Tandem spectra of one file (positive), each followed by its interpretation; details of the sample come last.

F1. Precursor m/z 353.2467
strong (>30%): 353.247 [C24H33O2+ (precursor)]
medium (5-30%): 81.070 [C6H9+] 95.086 [C7H11+] 105.070 [C8H9+] 131.086 [C10H11+] 145.101 [C11H13+] 157.101 [C12H13+ (C12H20O2 lost)] 237.164 [C18H21+ (C6H12O2 lost)]
weak (<5%): 55.055 [C4H7+] 67.055 [C5H7+] 79.055 [C6H7+] 91.055 [C7H7+] 93.070 [C7H9+] 107.086 [C8H11+] 117.070 [C9H9+] 119.085 [C9H11+] 121.101 [C9H13+] 129.070 [C10H9+] 133.101 [C10H13+] 142.077 [C11H10+•] 143.086 [C11H11+] 147.117 [C11H15+] 155.085 [C12H11+ (C12H22O2 lost)] 159.117 [C12H15+ (C12H18O2 lost)] 171.117 [C13H15+ (C11H18O2 lost)] 183.117 [C14H15+ (C10H18O2 lost)] 197.132 [C15H17+ (C9H16O2 lost)] 209.154 [C13H21O2+ (C11H12 lost)] 211.148 [C16H19+ (C8H14O2 lost)] 225.164 [C17H21+ (C7H12O2 lost)] 235.168 245.153 [C16H21O2+ (C8H12 lost)] 252.186 273.184 317.226 [C24H29+ (2 H2O lost)] 335.236
What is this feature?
Composition C24H33O2+; not identified further. Likely class: Steroids and steroid derivatives. May be an in-source fragment. Estimated probability 0.99. RT 7.7 min.

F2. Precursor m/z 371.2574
strong (>30%): 353.247 [C24H33O2+ (H2O lost)] 371.258 [C24H35O3+ (precursor)]
medium (5-30%): 55.055 [C4H7+] 67.055 [C5H7+] 69.071 [C5H9+] 81.070 [C6H9+] 85.029 [C4H5O2+] 91.058 93.070 [C7H9+] 95.086 [C7H11+] 105.070 [C8H9+] 107.086 [C8H11+] 119.085 [C9H11+] 121.101 [C9H13+] 131.086 [C10H11+] 133.102 [C10H13+] 135.117 [C10H15+] 145.101 [C11H13+] 147.117 [C11H15+] 157.101 [C12H13+] 159.117 [C12H15+] 171.117 [C13H15+] 197.133 [C15H17+ (C9H18O3 lost)] 211.149 [C16H19+ (C8H16O3 lost)] 335.237 [C24H31O+ (2 H2O lost)] 354.251 356.212
weak (<5%): 143.086 [C11H11+] 355.069
Best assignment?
Ion C24H35O3+, likely [M+H-2H2O]+ of C24H38O5; structure open. Estimated probability 0.82. RT 7.8 min.
Structure candidates, most likely first: 3beta,7alpha,12alpha-Trihydroxychol-5-en-24-oic Acid, CC(CCC(=O)O)C1CCC2C3C(O)C=C4CC(O)CCC4(C)C3CC(O)C12C as [M+H-2H2O]+ (6%); 3-Oxo-5beta-chola-7,9(11)-dien-24-oic Acid, CC(CCC(=O)O)C1CCC2C3=CCC4CC(=O)CCC4(C)C3=CCC21C as [M+H]+ (4%); none of these (90%)

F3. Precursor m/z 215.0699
strong (>30%): 137.023 [C7H5O3+ (C6H6 lost)] 215.070 [C13H11O3+ (precursor)]
medium (5-30%): 95.050 [C6H7O+ (C7H4O2 lost)] 105.034 [C7H5O+ (C6H6O2 lost)]
weak (<5%): 81.034 [C5H5O+ (C8H6O2 lost)]
What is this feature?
Composition C13H11O3+; not identified further. Likely class: Benzene and substituted derivatives. Estimated probability 1.00. RT 7.8 min.

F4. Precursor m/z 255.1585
strong (>30%): 195.138 [C12H19O2+ (C2H4O2 lost)]
medium (5-30%): 57.071 [C4H9+ (C10H14O4 lost)] 95.086 [C7H11+ (C7H12O4 lost)] 109.101 [C8H13+ (C6H10O4 lost)] 139.075 [C8H11O2+ (C6H12O2 lost)] 149.132 [C11H17+ (C3H6O4 lost)] 196.141 255.158 [C14H23O4+ (precursor)]
weak (<5%): 137.096 [C9H13O+ (C5H10O3 lost)] 151.148 [C11H19+ (C3H4O4 lost)]
Which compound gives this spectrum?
Composition C14H23O4+; not identified further. Estimated probability 0.99. RT 7.9 min.

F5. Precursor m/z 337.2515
strong (>30%): 209.132 [C16H17+ (C8H16O lost)] 319.242 [C24H31+ (H2O lost)] 337.252 [C24H33O+ (precursor)]
medium (5-30%): 143.085 [C11H11+ (C13H22O lost)] 169.101 [C13H13+ (C11H20O lost)] 183.117 [C14H15+ (C10H18O lost)] 194.109 199.148 [C15H19+ (C9H14O lost)] 227.143 [C16H19O+ (C8H14 lost)]
weak (<5%): 55.055 [C4H7+] 81.070 [C6H9+] 85.065 [C5H9O+] 95.086 [C7H11+] 107.086 [C8H11+] 155.086 [C12H11+ (C12H22O lost)] 157.101 [C12H13+ (C12H20O lost)] 159.117 [C12H15+ (C12H18O lost)] 171.117 [C13H15+ (C11H18O lost)] 185.132 [C14H17+ (C10H16O lost)] 210.136 211.148 [C16H19+ (C8H14O lost)] 223.148 [C17H19+ (C7H14O lost)] 320.246
What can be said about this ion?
Ion formula probably C24H33O+. Estimated probability 0.84. RT 7.9 min.

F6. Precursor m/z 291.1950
strong (>30%): 109.065 [C7H9O+ (C11H18O2 lost)] 135.080 [C9H11O+ (C9H16O2 lost)] 273.184 291.195 [C18H27O3+ (precursor)]
medium (5-30%): 55.019 [C3H3O+] 55.055 [C4H7+] 57.034 [C3H5O+] 67.055 [C5H7+] 79.055 [C6H7+] 81.070 [C6H9+] 91.055 [C7H7+] 93.070 [C7H9+ (C11H18O3 lost)] 95.050 [C6H7O+ (C12H20O2 lost)] 95.086 [C7H11+ (C11H16O3 lost)] 105.070 [C8H9+ (C10H18O3 lost)] 107.049 [C7H7O+ (C11H20O2 lost)] 107.086 [C8H11+ (C10H16O3 lost)] 117.070 [C9H9+ (C9H18O3 lost)] 119.086 [C9H11+ (C9H16O3 lost)] 121.065 [C8H9O+ (C10H18O2 lost)] 131.086 [C10H11+ (C8H16O3 lost)] 143.085 [C11H11+ (C7H16O3 lost)] 145.101 [C11H13+ (C7H14O3 lost)] 147.080 [C10H11O+ (C8H16O2 lost)] 149.096 [C10H13O+ (C8H14O2 lost)] 157.101 [C12H13+ (C6H14O3 lost)] 159.117 [C12H15+ (C6H12O3 lost)] 161.095 [C11H13O+ (C7H14O2 lost)] 217.158 [C15H21O+ (C3H6O2 lost)]
weak (<5%): 69.071 [C5H9+] 83.086 [C6H11+] 97.101 [C7H13+ (C11H14O3 lost)] 121.101 [C9H13+ (C9H14O3 lost)] 123.081 [C8H11O+ (C10H16O2 lost)] 129.070 [C10H9+ (C8H18O3 lost)] 133.101 [C10H13+ (C8H14O3 lost)]
What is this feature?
Composition C18H27O3+; not identified further. Estimated probability 1.00. RT 8.1 min.

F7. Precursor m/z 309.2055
strong (>30%): 113.060 [C6H9O2+ (C12H20O2 lost)] 291.195 [C18H27O3+ (H2O lost)]
medium (5-30%): 55.055 [C4H7+] 57.034 [C3H5O+] 59.050 [C3H7O+] 67.055 [C5H7+] 79.055 [C6H7+] 81.070 [C6H9+] 85.065 [C5H9O+] 91.055 [C7H7+] 93.070 [C7H9+] 95.050 [C6H7O+] 95.086 [C7H11+] 105.070 [C8H9+] 107.086 [C8H11+] 109.065 [C7H9O+] 117.070 [C9H9+ (C9H20O4 lost)] 119.086 [C9H11+ (C9H18O4 lost)] 135.080 [C9H11O+ (C9H18O3 lost)] 217.159 [C15H21O+ (C3H8O3 lost)] 273.185 [C18H25O2+ (2 H2O lost)] 274.092 292.198 309.204 [C18H29O4+ (precursor)]
weak (<5%): 55.019 [C3H3O+] 121.028 [C7H5O2+ (C11H24O2 lost)] 121.101 [C9H13+ (C9H16O4 lost)] 123.081 [C8H11O+ (C10H18O3 lost)] 131.085 [C10H11+ (C8H18O4 lost)] 145.101 [C11H13+ (C7H16O4 lost)] 159.117 [C12H15+ (C6H14O4 lost)] 161.096 [C11H13O+ (C7H16O3 lost)] 292.103
Which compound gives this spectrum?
Composition C18H29O4+; not identified further. Estimated probability 0.97. RT 8.1 min.

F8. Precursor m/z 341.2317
strong (>30%): 55.055 [C4H7+] 97.102 [C7H13+] 123.081 [C8H11O+] 125.096 [C8H13O+] 189.112 [C9H17O4+ (C10H16O lost)] 291.195 [C18H27O3+ (CH6O2 lost)] 309.205 [C18H29O4+ (CH4O lost)]
medium (5-30%): 67.055 [C5H7+] 69.071 [C5H9+] 79.055 [C6H7+] 81.034 [C5H5O+] 81.070 [C6H9+] 83.050 [C5H7O+] 83.086 [C6H11+] 91.055 [C7H7+] 93.070 [C7H9+] 95.086 [C7H11+] 107.086 [C8H11+] 111.044 [C6H7O2+] 119.086 [C9H11+] 137.096 [C9H13O+] 139.112 [C9H15O+] 153.091 [C9H13O2+ (C10H20O3 lost)] 273.184 292.198 323.222 [C19H31O4+ (H2O lost)]
weak (<5%): 95.050 [C6H7O+] 105.070 [C8H9+] 143.107 [C8H15O2+ (C11H18O3 lost)] 171.102 [C9H15O3+ (C10H18O2 lost)] 227.128 [C12H19O4+ (C7H14O lost)]
What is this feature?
Composition C19H33O5+; not identified further. Estimated probability 0.99. RT 8.1 min.

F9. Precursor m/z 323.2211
strong (>30%): 111.044 [C6H7O2+] 137.096 [C9H13O+ (C10H18O3 lost)] 291.195 [C18H27O3+ (CH4O lost)] 323.221 [C19H31O4+ (precursor)]
medium (5-30%): 55.055 [C4H7+] 59.050 [C3H7O+] 67.055 [C5H7+] 69.071 [C5H9+] 71.049 [C4H7O+] 79.055 [C6H7+] 81.070 [C6H9+] 83.086 [C6H11+] 93.070 [C7H9+] 97.101 [C7H13+] 105.070 [C8H9+] 107.086 [C8H11+] 108.957 109.065 [C7H9O+] 115.076 [C6H11O2+] 121.102 [C9H13+] 123.080 [C8H11O+] 125.096 [C8H13O+ (C11H18O3 lost)] 133.101 [C10H13+ (C9H18O4 lost)] 165.090 189.112 [C9H17O4+ (C10H14 lost)] 208.884 241.883 259.895 273.185 [C18H25O2+ (CH6O2 lost)] 300.063 305.210
weak (<5%): 81.044
Which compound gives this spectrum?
Composition C19H31O4+; not identified further. Estimated probability 0.98. RT 8.2 min.

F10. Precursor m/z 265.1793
strong (>30%): 247.169 [C16H23O2+ (H2O lost)] 265.179 [C16H25O3+ (precursor)]
medium (5-30%): 67.055 [C5H7+ (C11H18O3 lost)] 69.071 [C5H9+ (C11H16O3 lost)] 79.055 [C6H7+ (C10H18O3 lost)] 81.070 [C6H9+ (C10H16O3 lost)] 91.055 [C7H7+ (C9H18O3 lost)] 93.070 [C7H9+ (C9H16O3 lost)] 95.086 [C7H11+ (C9H14O3 lost)] 105.070 [C8H9+ (C8H16O3 lost)] 107.086 [C8H11+ (C8H14O3 lost)] 119.086 [C9H11+ (C7H14O3 lost)] 121.101 [C9H13+ (C7H12O3 lost)] 131.085 [C10H11+ (C6H14O3 lost)] 133.101 [C10H13+ (C6H12O3 lost)] 145.101 [C11H13+ (C5H12O3 lost)] 149.096 [C10H13O+ (C6H12O2 lost)] 151.111 [C10H15O+ (C6H10O2 lost)] 163.112 [C11H15O+ (C5H10O2 lost)] 179.106 [C11H15O2+ (C5H10O lost)] 191.107 [C12H15O2+ (C4H10O lost)] 201.164 [C15H21+ (CH2O2 + H2O lost)] 219.174 [C15H23O+ (CH2O2 lost)] 229.158 [C16H21O+ (2 H2O lost)]
weak (<5%): 55.055 [C4H7+] 95.049 [C6H7O+ (C10H18O2 lost)] 107.049 [C7H7O+ (C9H18O2 lost)] 109.065 [C7H9O+ (C9H16O2 lost)] 109.101 [C8H13+ (C8H12O3 lost)] 117.070 [C9H9+ (C7H16O3 lost)] 121.065 [C8H9O+ (C8H16O2 lost)] 135.080 [C9H11O+ (C7H14O2 lost)] 135.117 [C10H15+ (C6H10O3 lost)] 159.117 [C12H15+ (C4H10O3 lost)] 187.111 [C13H15O+ (C3H10O2 lost)] 248.171
Annotation?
Composition C16H25O3+; not identified further. Estimated probability 1.00. RT 8.3 min.

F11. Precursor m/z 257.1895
strong (>30%): 121.101 [C9H13+ (C9H12O lost)] 257.190 [C18H25O+ (precursor)]
medium (5-30%): 93.070 [C7H9+ (C11H16O lost)] 95.086 [C7H11+ (C11H14O lost)] 105.070 [C8H9+ (C10H16O lost)] 107.086 [C8H11+ (C10H14O lost)] 109.101 [C8H13+ (C10H12O lost)] 119.086 [C9H11+ (C9H14O lost)] 133.101 [C10H13+ (C8H12O lost)] 135.081 [C9H11O+ (C9H14 lost)] 143.085 [C11H11+ (C7H14O lost)] 145.101 [C11H13+ (C7H12O lost)] 157.101 [C12H13+ (C6H12O lost)] 159.117 [C12H15+ (C6H10O lost)] 173.133 [C13H17+ (C5H8O lost)] 199.148 [C15H19+ (C3H6O lost)] 213.163 [C16H21+ (C2H4O lost)] 239.179 [C18H23+ (H2O lost)]
weak (<5%): 79.055 [C6H7+ (C12H18O lost)] 81.070 [C6H9+ (C12H16O lost)] 91.055 [C7H7+ (C11H18O lost)] 109.065 [C7H9O+ (C11H16 lost)] 123.081 [C8H11O+ (C10H14 lost)] 131.085 [C10H11+ (C8H14O lost)] 137.096 [C9H13O+ (C9H12 lost)] 149.096 [C10H13O+ (C8H12 lost)] 163.111 [C11H15O+ (C7H10 lost)] 169.101 [C13H13+ (C5H12O lost)] 171.116 [C13H15+ (C5H10O lost)] 183.117 [C14H15+ (C4H10O lost)] 187.111 [C13H15O+ (C5H10 lost)] 197.132 [C15H17+ (C3H8O lost)] 200.152 201.127 [C14H17O+ (C4H8 lost)] 215.143 [C15H19O+ (C3H6 lost)] 215.180 [C16H23+ (C2H2O lost)]
Which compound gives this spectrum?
Composition C18H25O+; not identified further. Estimated probability 1.00. RT 8.3 min.

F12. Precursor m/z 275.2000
strong (>30%): 95.086 [C7H11+ (C11H16O2 lost)] 119.086 [C9H11+ (C9H16O2 lost)] 121.101 [C9H13+ (C9H14O2 lost)] 133.101 [C10H13+ (C8H14O2 lost)] 135.080 [C9H11O+ (C9H16O lost)] 137.096 [C9H13O+ (C9H14O lost)] 159.117 [C12H15+ (C6H12O2 lost)] 173.132 [C13H17+ (C5H10O2 lost)] 257.190 [C18H25O+ (H2O lost)] 275.200 [C18H27O2+ (precursor)]
medium (5-30%): 71.050 [C4H7O+] 85.065 [C5H9O+ (C13H18O lost)] 91.055 [C7H7+ (C11H20O2 lost)] 93.070 [C7H9+ (C11H18O2 lost)] 105.070 [C8H9+ (C10H18O2 lost)] 107.086 [C8H11+ (C10H16O2 lost)] 109.065 [C7H9O+ (C11H18O lost)] 109.101 [C8H13+ (C10H14O2 lost)] 111.081 [C7H11O+ (C11H16O lost)] 131.086 [C10H11+ (C8H16O2 lost)] 143.085 [C11H11+ (C7H16O2 lost)] 145.101 [C11H13+ (C7H14O2 lost)] 157.101 [C12H13+ (C6H14O2 lost)] 171.117 [C13H15+ (C5H12O2 lost)] 174.139 175.111 [C12H15O+ (C6H12O lost)] 175.148 [C13H19+ (C5H8O2 lost)] 177.127 [C12H17O+ (C6H10O lost)] 183.117 187.148 [C14H19+ (C4H8O2 lost)] 191.143 [C13H19O+ (C5H8O lost)] 199.148 [C15H19+ (C3H8O2 lost)] 201.127 [C14H17O+ (C4H10O lost)] 213.163 [C16H21+ (C2H6O2 lost)] 215.180 [C16H23+ (C2H4O2 lost)] 239.179 [C18H23+ (2 H2O lost)]
What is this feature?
Composition C18H27O2+; not identified further. Likely class: Prenol lipids. Estimated probability 1.00. RT 8.3 min.

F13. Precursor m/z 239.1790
strong (>30%): 239.179 [C18H23+ (precursor)]
medium (5-30%): 89.060 105.070 [C8H9+ (C10H14 lost)] 119.086 [C9H11+ (C9H12 lost)] 133.086 133.101 [C10H13+ (C8H10 lost)] 169.101 [C13H13+ (C5H10 lost)] 183.117 [C14H15+ (C4H8 lost)] 195.116 [C15H15+ (C3H8 lost)] 197.133 [C15H17+ (C3H6 lost)]
weak (<5%): 55.055 [C4H7+ (C14H16 lost)] 57.071 [C4H9+ (C14H14 lost)] 67.055 [C5H7+ (C13H16 lost)] 69.070 [C5H9+ (C13H14 lost)] 81.070 [C6H9+ (C12H14 lost)] 83.086 [C6H11+ (C12H12 lost)] 93.070 [C7H9+ (C11H14 lost)] 95.086 [C7H11+ (C11H12 lost)] 99.044 107.086 [C8H11+ (C10H12 lost)] 131.085 [C10H11+ (C8H12 lost)] 145.101 [C11H13+ (C7H10 lost)] 155.085 [C12H11+ (C6H12 lost)] 157.101 [C12H13+ (C6H10 lost)] 159.117 [C12H15+ (C6H8 lost)] 168.093 [C13H12+•] 171.116 [C13H15+ (C5H8 lost)] 181.101 [C14H13+ (C4H10 lost)] 182.108 [C14H14+•] 184.123 196.124 [C15H16+•] 198.137 209.132 [C16H17+ (C2H6 lost)] 210.140 [C16H18+•] 211.148 [C16H19+ (C2H4 lost)] 224.156 [C17H20+•]
Identity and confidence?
Composition C18H23+; not identified further. Estimated probability 1.00. RT 8.4 min.

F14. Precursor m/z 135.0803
strong (>30%): 79.055 [C6H7+ (C3H4O lost)] 91.055 [C7H7+ (C2H4O lost)] 107.086 [C8H11+ (CO lost)] 117.070 [C9H9+ (H2O lost)] 135.080 [C9H11O+ (precursor)]
medium (5-30%): 55.019 [C3H3O+ (C6H8 lost)] 69.034 [C4H5O+ (C5H6 lost)] 71.050 [C4H7O+ (C5H4 lost)] 93.070 [C7H9+ (C2H2O lost)] 94.066 95.049 [C6H7O+ (C3H4 lost)] 105.070 [C8H9+ (CH2O lost)] 107.049 [C7H7O+ (C2H4 lost)] 108.089 109.011 109.065 [C7H9O+ (C2H2 lost)] 115.054
weak (<5%): 100.006
Best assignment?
Composition C9H11O+; not identified further. Estimated probability 1.00. Co-elutes with F11, which gives this ion as a fragment: possibly formed in the source. RT 8.4 min.

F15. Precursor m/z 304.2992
strong (>30%): 91.055 [C7H7+] 304.299 [C21H38N+ (precursor)]
medium (5-30%): 58.066 [C3H8N+] 212.237 [C14H30N+ (C7H8 lost)]
weak (<5%): 113.060
Best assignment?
Benzododecinium, CCCCCCCCCCCC[N+](C)(C)Cc1ccccc1 or a close isomer (C21H38N, [M]+). Likely class: Benzene and substituted derivatives. Estimated probability 0.97. RT 8.4 min.
Structure candidates for C21H38N [M]+, most likely first: Benzododecinium, CCCCCCCCCCCC[N+](C)(C)Cc1ccccc1 (97%); none of these (3%)

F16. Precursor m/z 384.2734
strong (>30%): 275.200 291.195 [C18H27O3+ (C3H11NO2 lost)] 349.237 [C21H33O4+ (H2O + NH3 lost)] 365.231 367.245
medium (5-30%): 55.055 [C4H7+] 67.055 [C5H7+] 69.070 [C5H9+] 79.055 [C6H7+] 81.070 [C6H9+] 83.086 [C6H11+] 91.055 [C7H7+] 93.070 [C7H9+] 95.086 [C7H11+] 105.071 [C8H9+] 107.086 [C8H11+] 109.102 [C8H13+] 119.086 [C9H11+] 121.102 [C9H13+] 126.022 145.101 [C11H13+] 292.199 350.242 366.236
weak (<5%): 59.050 [C3H7O+] 121.065 [C8H9O+] 125.096 [C8H13O+] 131.085 [C10H11+] 133.101 [C10H13+] 155.060 308.103
Which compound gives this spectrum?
Ion C21H38NO5+, likely [M+NH4]+ of C21H34O5; structure open. Estimated probability 0.94. RT 8.6 min.

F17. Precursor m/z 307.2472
strong (>30%): 59.050 [C3H7O+]
medium (5-30%): 57.071 [C4H9+] 115.112 [C7H15O+ (C9H20O4 lost)] 117.091 [C6H13O2+ (C10H22O3 lost)] 173.154 [C10H21O2+ (C6H14O3 lost)]
Which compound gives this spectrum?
Ion C16H35O5+, likely [M+H]+ of C16H34O5; structure open. Likely class: Organooxygen compounds. Estimated probability 0.99. RT 8.7 min.
Structure candidates for C16H34O5 [M+H]+, most likely first: CCCCOCC(C)OCC(C)OCC(C)OCC(C)O (30%); 3-[3-[3-(3-butoxypropoxy)propoxy]propoxy]propan-1-ol, CCCCOCCCOCCCOCCCOCCCO (24%); 2-[2-[2-(2-butoxypropoxy)propoxy]propoxy]propan-1-ol, CCCCOC(C)COC(C)COC(C)COC(C)CO (5%); none of these (41%)

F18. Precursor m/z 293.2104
strong (>30%): 95.050 [C6H7O+ (C12H22O2 lost)] 275.200 [C18H27O2+ (H2O lost)] 293.211 [C18H29O3+ (precursor)]
medium (5-30%): 55.055 [C4H7+] 67.055 [C5H7+] 69.070 [C5H9+] 79.055 [C6H7+] 81.070 [C6H9+] 83.086 [C6H11+] 91.055 [C7H7+] 93.070 [C7H9+] 95.086 [C7H11+ (C11H18O3 lost)] 105.070 [C8H9+ (C10H20O3 lost)] 107.086 [C8H11+ (C10H18O3 lost)] 109.065 [C7H9O+ (C11H20O2 lost)] 109.101 [C8H13+ (C10H16O3 lost)] 111.081 [C7H11O+ (C11H18O2 lost)] 119.086 [C9H11+ (C9H18O3 lost)] 121.102 [C9H13+ (C9H16O3 lost)] 123.081 [C8H11O+ (C10H18O2 lost)] 131.086 [C10H11+ (C8H18O3 lost)] 133.101 [C10H13+ (C8H16O3 lost)] 145.101 [C11H13+ (C7H16O3 lost)] 147.117 [C11H15+ (C7H14O3 lost)] 149.096 [C10H13O+ (C8H16O2 lost)] 153.091 [C9H13O2+ (C9H16O lost)] 163.112 [C11H15O+ (C7H14O2 lost)] 223.133 [C13H19O3+ (C5H10 lost)]
weak (<5%): 81.034 [C5H5O+] 98.985 107.050 [C7H7O+ (C11H22O2 lost)] 121.065 [C8H9O+ (C10H20O2 lost)] 123.117 [C9H15+ (C9H14O3 lost)] 125.096 [C8H13O+ (C10H16O2 lost)] 257.190 [C18H25O+ (2 H2O lost)] 276.204
What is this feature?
Composition C18H29O3+; not identified further. Estimated probability 1.00. RT 8.7 min.

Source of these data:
Run details: run type: pooled QC
Study: MetaboLights MTBLS1550 - GNPS Metabolomics analysis identifies metabolites associated with systemic acquired resistance in Arabidopsis
Tags: GNPS Metabolomics MetaboLights
